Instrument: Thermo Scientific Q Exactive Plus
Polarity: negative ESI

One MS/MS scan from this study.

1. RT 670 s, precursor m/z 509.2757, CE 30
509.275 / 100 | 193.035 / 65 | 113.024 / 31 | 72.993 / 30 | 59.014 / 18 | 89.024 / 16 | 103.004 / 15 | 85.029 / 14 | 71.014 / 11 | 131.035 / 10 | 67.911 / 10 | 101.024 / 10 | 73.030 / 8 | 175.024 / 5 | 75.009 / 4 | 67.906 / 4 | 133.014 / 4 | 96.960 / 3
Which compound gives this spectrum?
Formula C27H42O9 ([M-H]-), rings plus double bonds: 7. No structure assigned.
